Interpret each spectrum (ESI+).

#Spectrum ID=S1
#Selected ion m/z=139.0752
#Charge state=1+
55.0186: 4 C3H3O+ loss of C5H8O / 55.0548: 10 C4H7+ loss of C4H4O2
57.0341: 4 / 67.0546: 12 C5H7+ loss of C3H4O2
69.0339: 5 C4H5O+ loss of C4H6O / 69.0703: 8 C5H9+ loss of C3H2O2
70.0657: 3 / 79.0547: 30 C6H7+ loss of C2H4O2
83.0495: 6 C5H7O+ loss of C3H4O / 83.0857: 5 C6H11+ loss of C2O2
91.0546: 8 C7H7+ loss of CH4O2 / 93.0701: 31 C7H9+ loss of CH2O2
95.0494: 20 C6H7O+ loss of C2H4O / 95.0858: 3
97.0651: 100 C6H9O+ loss of C2H2O / 109.0649: 5 C7H9O+ loss of CH2O
111.0800: 9 C7H11O+ loss of CO / 115.9703: 6
121.0278: 3 / 121.0649: 10 C8H9O+ loss of H2O
121.0754: 7 / 139.0750: 32 precursor
$$$$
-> Ion formula C8H11O2+; adduct and structure open. Elutes at 110 s.

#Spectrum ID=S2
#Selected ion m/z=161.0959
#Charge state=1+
55.0184: 5 C3H3O+ loss of C8H10 / 55.0548: 3
67.0547: 5 C5H7+ loss of C6H6O / 69.0702: 4
79.0547: 3 / 81.0703: 10 C6H9+ loss of C5H4O
88.0220: 2 / 91.0545: 18 C7H7+ loss of C4H6O
93.0701: 7 C7H9+ loss of C4H4O / 95.0858: 2
105.0701: 100 C8H9+ loss of C3H4O / 107.0490: 3
114.9709: 7 / 117.0699: 5 C9H9+ loss of C2H4O
119.0856: 47 C9H11+ loss of C2H2O / 128.0621: 5
131.0851: 3 / 133.0647: 44 C9H9O+ loss of C2H4
133.1010: 32 C10H13+ loss of CO / 137.9867: 14
143.0852: 13 C11H11+ loss of H2O / 161.0957: 89 precursor
$$$$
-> Ion formula C11H13O+; adduct and structure open. Elutes at 111 s.

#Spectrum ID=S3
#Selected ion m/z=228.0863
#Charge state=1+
55.0548: 34 C4H7+ loss of C6H7NO5 / 59.0497: 6 C3H7O+ loss of C7H7NO4
82.0656: 8 C5H8N+ loss of C5H6O5 / 83.0493: 11 C5H7O+ loss of C5H7NO4
100.0759: 22 C5H10NO+ loss of C5H4O4 / 101.0601: 36 C5H9O2+ loss of C5H5NO3
101.9486: 5 / 111.0444: 25 C6H7O2+ loss of C4H7NO3
115.0502: 6 / 118.0651: 6 C8H8N+ loss of C2H6O5
126.0191: 5 C5H4NO3+ loss of C5H10O2 / 128.0341: 100 C5H6NO3+ loss of C5H8O2
140.0703: 14 C7H10NO2+ loss of C3H4O3 / 150.0911: 37 C9H12NO+ loss of CH2O4
168.0655: 11 C8H10NO3+ loss of C2H4O2 / 178.0862: 35
196.0598: 7 C9H10NO4+ loss of CH4O / 210.0757: 12 C10H12NO4+ loss of H2O
210.1098: 8 / 228.0856: 14 precursor
$$$$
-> Ion formula C10H14NO5+; adduct and structure open. Elutes at 111 s.

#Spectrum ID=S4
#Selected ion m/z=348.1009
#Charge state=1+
70.0657: 100 C4H8N+ / 98.0604: 8 C5H8NO+
125.0709: 2 / 153.0658: 3
154.0322: 3 / 154.0735: 4
166.0320: 12 C8H8NOS+ loss of C8H10N2O3 / 181.0429: 3
192.0109: 2 / 194.0268: 62 C9H8NO2S+ loss of C7H10N2O2
195.0345: 3 / 205.0428: 4
206.0272: 1 / 223.0533: 40 C10H11N2O2S+ loss of C6H7NO2
234.0219: 3 / 273.1104: 1
278.0953: 3 / 302.0949: 4
306.0904: 5 C14H16N3O3S+ loss of C2H2O / 320.1066: 2
330.0900: 6 / 348.1005: 30 precursor
$$$$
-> Likely formula C16H17N3O4S ([M+H]+, ion C16H18N3O4S+). Elutes at 111 s.

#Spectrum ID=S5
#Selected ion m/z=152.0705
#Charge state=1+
67.0546: 2 C5H7+ loss of C3H3NO2 / 79.0542: 2 C6H7+ loss of C2H3NO2
81.0700: 2 C6H9+ loss of C2HNO2 / 82.0734: 3
91.0546: 2 C7H7+ loss of CH3NO2 / 92.0582: 2
93.0577: 20 C6H7N+• / 106.0735: 4
107.0494: 3 C7H7O+ loss of CH3NO / 107.0860: 2
108.0889: 5 / 110.0599: 6 C6H8NO+ loss of C2H2O
110.0677: 2 / 114.1544: 2
118.9628: 1 / 120.0442: 5 C7H6NO+ loss of CH4O
124.0837: 2 / 134.0595: 2 C8H8NO+ loss of H2O
134.1043: 5 / 135.0435: 2 C8H7O2+ loss of NH3
137.0471: 17 C7H7NO2+• / 152.0703: 100 precursor
$$$$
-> Likely formula C8H9NO2 ([M+H]+, ion C8H10NO2+). Elutes at 112 s.
Candidates for C8H9NO2 [M+H]+, with the chance of each: 4-(Methylamino)benzoic acid, CNc1ccc(C(=O)O)cc1 (0.32) | COC(O)=C1C=CC(=N)C=C1 (0.05) | 4-methoxyimino-3-methylcyclohexa-2,5-dien-1-one, CON=C1C=CC(=O)C=C1C (0.03) | not listed (0.60)

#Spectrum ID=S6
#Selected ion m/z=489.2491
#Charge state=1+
70.0657: 44 C4H8N+ / 120.0809: 21 C8H10N+
154.0737: 8 / 172.9682: 3
207.9398: 3 / 217.1330: 8 C13H17N2O+
245.1281: 100 C14H17N2O2+ / 443.0291: 3
$$$$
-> Ion formula C28H33N4O4+; adduct and structure open. Elutes at 114 s.

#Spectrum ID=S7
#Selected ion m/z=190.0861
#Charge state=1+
73.0289: 6 / 117.0700: 2 C9H9+ loss of C2H3NO2
118.0652: 26 C8H8N+ loss of C3H4O2 / 130.0650: 100 C9H8N+ loss of C2H4O2
131.0730: 1 / 132.0807: 2 C9H10N+ loss of C2H2O2
143.0728: 3 / 144.0806: 78 C10H10N+ loss of CH2O2
154.0649: 1 C11H8N+ loss of 2 H2O / 160.0756: 5 C10H10NO+ loss of CH2O
172.0755: 31 C11H10NO+ loss of H2O / 190.0860: 12 precursor
$$$$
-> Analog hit: Indolelactic acid | O=C(O)C(O)Cc1c[nH]c2ccccc12 | [M+H]+ | delta -15.9949 | -O. (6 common, 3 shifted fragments) So [M+H]+ of C11H11NO2. The link is tentative. Elutes at 115 s.

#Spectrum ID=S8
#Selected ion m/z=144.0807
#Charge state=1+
58.9725: 1 / 70.0656: 2
74.0603: 1 / 88.0761: 6
103.0546: 2 C8H7+ loss of C2H3N / 108.1308: 1
113.0292: 1 / 115.0550: 1 C9H7+ loss of CH3N
116.0493: 1 C8H6N+ loss of C2H4 / 117.0700: 11 C9H9+ loss of HCN
139.0334: 1 / 144.0807: 100 precursor
$$$$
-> Ion formula C10H10N+; adduct and structure open. Elutes at 116 s.

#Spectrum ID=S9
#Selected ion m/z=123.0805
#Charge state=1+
53.0391: 4 C4H5+ loss of C4H6O / 55.0548: 7 C4H7+ loss of C4H4O
57.0705: 7 C4H9+ loss of C4H2O / 67.0549: 38 C5H7+ loss of C3H4O
79.0548: 20 C6H7+ loss of C2H4O / 81.0703: 100 C6H9+ loss of C2H2O
93.0701: 7 C7H9+ loss of CH2O / 95.0495: 46 C6H7O+ loss of C2H4
95.0860: 40 C7H11+ loss of CO / 105.0698: 6 C8H9+ loss of H2O
117.9662: 4 / 123.0806: 73 precursor
$$$$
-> Likely formula C8H10O ([M+H]+, ion C8H11O+). Elutes at 118 s.
Candidates for C8H10O [M+H]+, with the chance of each: 4-Ethylphenol, CCc1ccc(O)cc1 (0.18) | 2-Ethylphenol, CCc1ccccc1O (0.05) | 3-Ethylphenol, CCc1cccc(O)c1 (0.05) | not listed (0.72)

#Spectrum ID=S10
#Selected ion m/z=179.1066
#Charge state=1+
55.0185: 23 C3H3O+ loss of C8H12O / 67.0548: 23 C5H7+ loss of C6H8O2
79.0547: 24 C6H7+ loss of C5H8O2 / 81.0704: 39 C6H9+ loss of C5H6O2
91.0546: 41 C7H7+ loss of C4H8O2 / 93.0702: 26 C7H9+ loss of C4H6O2
95.0495: 73 C6H7O+ loss of C5H8O / 95.0858: 36 C7H11+ loss of C4H4O2
105.0701: 83 C8H9+ loss of C3H6O2 / 107.0857: 21 C8H11+ loss of C3H4O2
109.0650: 31 C7H9O+ loss of C4H6O / 119.0856: 78 C9H11+ loss of C2H4O2
121.1012: 29 C9H13+ loss of C2H2O2 / 123.0805: 36 C8H11O+ loss of C3H4O
133.1011: 91 C10H13+ loss of CH2O2 / 135.0805: 28 C9H11O+ loss of C2H4O
135.1168: 42 C10H15+ loss of CO2 / 137.0959: 66 C9H13O+ loss of C2H2O
151.1115: 19 C10H15O+ loss of CO / 161.0960: 59 C11H13O+ loss of H2O
161.1322: 89 / 179.1064: 100 precursor
$$$$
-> Ion formula C11H15O2+; adduct and structure open. Elutes at 118 s.

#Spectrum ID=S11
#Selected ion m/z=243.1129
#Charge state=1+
51.9580: 1 / 68.0499: 3
70.0655: 5 C4H8N+ loss of C10H7NO2 / 91.0548: 9 C7H7+ loss of C7H8N2O2
97.0648: 3 / 114.0545: 4
124.0631: 2 / 129.1022: 2
151.0496: 3 / 152.0578: 26 C7H8N2O2+•
160.1119: 46 C11H14N+ loss of C3HNO2 / 170.0960: 15 C12H12N+ loss of C2H3NO2
187.1228: 100 C12H15N2+ loss of C2O2 / 197.1066: 6 C13H13N2+ loss of CH2O2
215.1177: 53 C13H15N2O+ loss of CO / 243.1131: 18 precursor
$$$$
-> Ion formula C14H15N2O2+; adduct and structure open. Elutes at 122 s.

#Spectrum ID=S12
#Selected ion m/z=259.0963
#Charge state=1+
70.0654: 1 / 91.0543: 2
131.0490: 1 / 137.0230: 4 C7H5O3+ loss of C8H10O
147.0437: 1 / 149.0234: 1
171.0800: 2 / 175.0388: 8 C10H7O3+ loss of C5H8O
175.0860: 1 / 193.0285: 1
193.0493: 25 C10H9O4+ loss of C5H6 / 213.0910: 3
226.0621: 2 / 241.0855: 100 C15H13O3+ loss of H2O
259.0958: 12 precursor
$$$$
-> Ion formula C15H15O4+; adduct and structure open. Elutes at 122 s.

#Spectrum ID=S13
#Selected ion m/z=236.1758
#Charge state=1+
57.0704: 2 / 120.0442: 2
122.0838: 2 / 123.0917: 2
130.0654: 3 / 135.0916: 2
136.1114: 2 / 139.0868: 2
158.0602: 3 / 177.1385: 100 C11H17N2+ loss of C2H5NO
190.0946: 4 / 194.1652: 21 C11H20N3+ loss of C2H2O
194.1841: 3 / 218.0887: 7
218.2368: 7 / 218.2629: 5
224.2628: 2 / 236.1754: 88 precursor
$$$$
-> Ion formula C13H22N3O+; adduct and structure open. Elutes at 122 s.

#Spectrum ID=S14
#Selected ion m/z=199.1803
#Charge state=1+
55.0548: 2 / 69.0704: 2
72.0448: 7 C3H6NO+ loss of C8H17N / 74.0969: 100 C4H12N+ loss of C7H11NO
81.0703: 2 / 83.0860: 8 C6H11+ loss of C5H12N2O
91.0545: 3 / 97.0646: 1
100.0760: 32 C5H10NO+ loss of C6H13N / 117.1022: 3
121.1011: 2 / 130.0650: 27
133.1220: 1 / 157.0764: 3
157.1012: 3 / 158.0601: 3
167.0347: 2 / 171.0918: 3
199.1804: 26 precursor
$$$$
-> Likely formula C11H22N2O ([M+H]+, ion C11H23N2O+). Elutes at 123 s.
Candidates for C11H22N2O [M+H]+, with the chance of each: 3-cyclohexyl-1,1-diethylurea, CCN(CC)C(=O)NC1CCCCC1 (0.20) | not listed (0.80)

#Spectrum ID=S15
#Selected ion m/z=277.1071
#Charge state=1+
70.0656: 5 / 91.0545: 4 C7H7+ loss of C8H10O5
96.0484: 3 / 137.0235: 5 C7H5O3+ loss of C8H12O2
152.0703: 5 / 175.0381: 6
193.0492: 15 C10H9O4+ loss of C5H8O / 241.0856: 100 C15H13O3+ loss of 2 H2O
259.0963: 22 C15H15O4+ loss of H2O
$$$$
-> Likely formula C15H16O5 ([M+H]+, ion C15H17O5+). Elutes at 125 s.

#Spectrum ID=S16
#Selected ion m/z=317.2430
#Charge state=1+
57.0705: 20 C4H9+ / 60.0450: 24 C2H6NO+
70.0657: 7 C4H8N+ / 74.0969: 8 C4H12N+
79.0546: 8 C6H7+ / 85.0652: 19 C5H9O+
96.0811: 52 C6H10N+ / 97.0650: 5 C6H9O+
102.0916: 19 C5H12NO+ / 113.1071: 5 C6H13N2+
114.0915: 100 C6H12NO+ / 126.0910: 11 C7H12NO+ loss of C9H21NO3
131.1177: 11 C6H15N2O+ loss of C10H18O3 / 132.1016: 8 C6H14NO2+ loss of C10H19NO2
180.1379: 16 / 197.1643: 24 C11H21N2O+ loss of C5H12O3
198.1487: 62 C11H20NO2+ loss of C5H13NO2 / 215.1753: 100 C11H23N2O2+ loss of C5H10O2
233.1841: 5 / 281.2220: 87 C16H29N2O2+ loss of 2 H2O
299.2326: 35 C16H31N2O3+ loss of H2O / 303.3307: 5
$$$$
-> Likely formula C16H32N2O4 ([M+H]+, ion C16H33N2O4+). Elutes at 127 s.

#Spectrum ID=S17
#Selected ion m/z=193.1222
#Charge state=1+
67.0548: 11 C5H7+ loss of C7H10O2 / 69.0340: 83 C4H5O+ loss of C8H12O
71.0496: 10 C4H7O+ loss of C8H10O / 79.0548: 17 C6H7+ loss of C6H10O2
81.0703: 27 C6H9+ loss of C6H8O2 / 91.0546: 24 C7H7+ loss of C5H10O2
93.0703: 16 C7H9+ loss of C5H8O2 / 97.0652: 18 C6H9O+ loss of C6H8O
105.0701: 46 C8H9+ loss of C4H8O2 / 107.0858: 15 C8H11+ loss of C4H6O2
109.0650: 100 C7H9O+ loss of C5H8O / 119.0855: 27 C9H11+ loss of C3H6O2
123.0806: 25 C8H11O+ loss of C4H6O / 131.0854: 16 C10H11+ loss of C2H6O2
133.0652: 10 C9H9O+ loss of C3H8O / 133.1011: 69 C10H13+ loss of C2H4O2
135.0807: 17 C9H11O+ loss of C3H6O / 147.1166: 58 C11H15+ loss of CH2O2
151.1119: 29 C10H15O+ loss of C2H2O / 157.1008: 22 C12H13+ loss of 2 H2O
175.1115: 60 C12H15O+ loss of H2O / 193.1220: 77 precursor
$$$$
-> Ion formula C12H17O2+; adduct and structure open. Elutes at 130 s.

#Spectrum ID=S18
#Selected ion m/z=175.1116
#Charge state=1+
69.0341: 4 C4H5O+ loss of C8H10 / 81.0701: 3 C6H9+ loss of C6H6O
91.0546: 9 C7H7+ loss of C5H8O / 105.0703: 30 C8H9+ loss of C4H6O
117.0700: 4 C9H9+ loss of C3H6O / 118.0654: 18
119.0855: 24 C9H11+ loss of C3H4O / 121.0649: 5 C8H9O+ loss of C4H6
129.0696: 8 C10H9+ loss of C2H6O / 130.0655: 8
131.0853: 14 C10H11+ loss of C2H4O / 133.0650: 8 C9H9O+ loss of C3H6
133.0840: 4 / 133.1010: 20 C10H13+ loss of C2H2O
142.0777: 8 C11H10+• / 147.0800: 12 C10H11O+ loss of C2H4
147.1168: 18 C11H15+ loss of CO / 157.0762: 24
157.1002: 19 / 158.0596: 7
160.0886: 7 C11H12O+• / 175.1116: 100 precursor
$$$$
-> Ion formula C12H15O+; adduct and structure open. Possibly an in-source product of S17. Elutes at 130 s.

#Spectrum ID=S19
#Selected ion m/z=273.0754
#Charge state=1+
95.0495: 2 / 107.0490: 2
119.0493: 3 / 121.0286: 15 C7H5O2+ loss of C8H8O3
123.0440: 6 C7H7O2+ loss of C8H6O3 / 135.0444: 2
137.0233: 71 C7H5O3+ loss of C8H8O2 / 149.0232: 100 C8H5O3+ loss of C7H8O2
151.0395: 3 / 163.0374: 2
167.0345: 3 / 179.0338: 3
185.0603: 3 / 199.0751: 60 C13H11O2+ loss of C2H2O3
213.0545: 3 / 222.2226: 4
227.0700: 36 C14H11O3+ loss of CH2O2 / 241.0494: 10 C14H9O4+ loss of CH4O
243.0648: 2 / 245.0803: 32 C14H13O4+ loss of CO
255.0654: 17 C15H11O4+ loss of H2O / 273.0773: 8 precursor
$$$$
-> Likely formula C15H12O5 ([M+H]+, ion C15H13O5+). Elutes at 132 s.
Candidates for C15H12O5 [M+H]+, with the chance of each: Garbanzol, O=C1c2ccc(O)cc2OC(c2ccc(O)cc2)C1O (0.35) | 2,7,4'-trihydroxyisoflavanone, O=C1c2ccc(O)cc2OC(O)C1c1ccc(O)cc1 (0.05) | not listed (0.60)

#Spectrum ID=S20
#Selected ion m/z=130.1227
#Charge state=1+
55.0549: 3 C4H7+ loss of C3H9NO / 57.0340: 5 C3H5O+ loss of C4H11N
57.0705: 58 C4H9+ loss of C3H7NO / 58.0657: 3 C3H8N+ loss of C4H8O
60.0448: 4 C2H6NO+ loss of C5H10 / 67.0546: 3 C5H7+ loss of C2H9NO
69.0704: 16 C5H9+ loss of C2H7NO / 70.0656: 3 C4H8N+ loss of C3H8O
71.0861: 13 C5H11+ loss of C2H5NO / 71.9297: 3
72.0812: 5 C4H10N+ loss of C3H6O / 74.0606: 39 C3H8NO+ loss of C4H8
78.9974: 2 / 83.0857: 5 C6H11+ loss of CH5NO
95.0859: 21 C7H11+ loss of H2O + NH3 / 97.0078: 15
97.0646: 2 / 100.0760: 19 C5H10NO+ loss of C2H6
112.1125: 2 / 114.0914: 3 C6H12NO+ loss of CH4
125.9609: 3 / 130.1226: 100 precursor
$$$$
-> Ion formula C7H16NO+; adduct and structure open. Elutes at 132 s.

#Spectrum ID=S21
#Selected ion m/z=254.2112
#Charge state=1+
57.0706: 14 C4H9+ loss of C11H19NO2 / 72.0814: 5 C4H10N+ loss of C11H18O2
74.0969: 100 C4H12N+ loss of C11H16O2 / 163.1116: 14
196.8927: 5 / 209.1294: 8
$$$$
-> Ion formula C15H28NO2+; adduct and structure open. Elutes at 134 s.
Candidates for C15H24O2 [M+NH4]+, with the chance of each: 3,5-Di-tert-butyl-4-hydroxybenzyl alcohol, CC(C)(C)c1cc(CO)cc(C(C)(C)C)c1O (0.16) | not listed (0.84)

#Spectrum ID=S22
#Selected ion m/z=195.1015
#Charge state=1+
71.0497: 3 C4H7O+ loss of C7H8O2 / 79.0548: 3 C6H7+ loss of C5H8O3
93.0702: 3 C7H9+ loss of C4H6O3 / 97.0651: 6 C6H9O+ loss of C5H6O2
105.0702: 5 C8H9+ loss of C3H6O3 / 107.0858: 3 C8H11+ loss of C3H4O3
121.0649: 5 C8H9O+ loss of C3H6O2 / 133.0282: 3 C8H5O2+ loss of C3H10O
133.0647: 3 C9H9O+ loss of C2H6O2 / 135.0806: 4 C9H11O+ loss of C2H4O2
135.1167: 5 / 149.0597: 7 C9H9O2+ loss of C2H6O
150.0674: 8 C9H10O2+• / 151.0751: 3 C9H11O2+ loss of C2H4O
162.0676: 4 / 163.0751: 5 C10H11O2+ loss of CH4O
164.0831: 21 C10H12O2+• / 165.0544: 21 C9H9O3+ loss of C2H6
165.0903: 3 C10H13O2+ loss of CH2O / 177.1272: 12
180.0779: 41 C10H12O3+• / 195.1013: 100 precursor
$$$$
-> Ion formula C11H15O3+; adduct and structure open. Elutes at 135 s.

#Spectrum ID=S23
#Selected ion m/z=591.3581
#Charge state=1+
73.0652: 3 / 87.0444: 15 C4H7O2+
87.8638: 3 / 89.0601: 100 C4H9O2+ from *CCOCCO
133.0858: 31 C6H13O3+ from *CCOCCOCCO / 177.1115: 4 C8H17O4+ from *CCOCCOCCOCCO
336.3988: 3
$$$$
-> Best structure, with high confidence: HO-PEG13-OH, OCCOCCOCCOCCOCCOCCOCCOCCOCCOCCOCCOCCOCCO (C26H54O14, [M+H]+). Elutes at 135 s.
Candidates for C26H54O14 [M+H]+, with the chance of each: HO-PEG13-OH, OCCOCCOCCOCCOCCOCCOCCOCCOCCOCCOCCOCCOCCO (0.97) | not listed (0.03)

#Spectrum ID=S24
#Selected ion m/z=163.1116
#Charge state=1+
55.0185: 4 C3H3O+ loss of C8H12 / 79.0547: 12 C6H7+ loss of C5H8O
80.9455: 6 / 81.0703: 24 C6H9+ loss of C5H6O
91.0545: 5 C7H7+ loss of C4H8O / 93.0702: 34 C7H9+ loss of C4H6O
95.0496: 4 C6H7O+ loss of C5H8 / 95.0857: 4 C7H11+ loss of C4H4O
105.0701: 13 C8H9+ loss of C3H6O / 107.0857: 22 C8H11+ loss of C3H4O
109.0649: 10 C7H9O+ loss of C4H6 / 116.9662: 10
117.0700: 7 C9H9+ loss of C2H6O / 119.0856: 19 C9H11+ loss of C2H4O
121.0648: 5 C8H9O+ loss of C3H6 / 121.1012: 44 C9H13+ loss of C2H2O
127.0754: 12 / 135.0804: 13 C9H11O+ loss of C2H4
135.1169: 7 C10H15+ loss of CO / 139.9820: 23
145.1010: 59 C11H13+ loss of H2O / 163.1115: 100 precursor
$$$$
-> Ion formula C11H15O+; adduct and structure open. Elutes at 136 s.

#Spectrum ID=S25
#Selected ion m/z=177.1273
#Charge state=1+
59.0498: 14 C3H7O+ loss of C9H10 / 69.0704: 7 C5H9+ loss of C7H8O
79.0546: 7 C6H7+ loss of C6H10O / 81.0704: 13 C6H9+ loss of C6H8O
91.0545: 11 C7H7+ loss of C5H10O / 93.0704: 23 C7H9+ loss of C5H8O
95.0858: 9 C7H11+ loss of C5H6O / 105.0702: 15 C8H9+ loss of C4H8O
107.0857: 23 C8H11+ loss of C4H6O / 117.0699: 10 C9H9+ loss of C3H8O
119.0856: 17 C9H11+ loss of C3H6O / 121.0649: 10 C8H9O+ loss of C4H8
121.1011: 16 C9H13+ loss of C3H4O / 131.0857: 16 C10H11+ loss of C2H6O
132.0803: 6 / 133.1013: 16 C10H13+ loss of C2H4O
135.0803: 9 C9H11O+ loss of C3H6 / 135.1168: 21 C10H15+ loss of C2H2O
149.0961: 8 C10H13O+ loss of C2H4 / 149.1326: 10 C11H17+ loss of CO
159.1169: 36 C12H15+ loss of H2O / 177.1273: 100 precursor
$$$$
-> Ion formula C12H17O+; adduct and structure open. Elutes at 136 s.

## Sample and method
Species: Streptomyces sp.
Instrument: Q Exactive HF
Data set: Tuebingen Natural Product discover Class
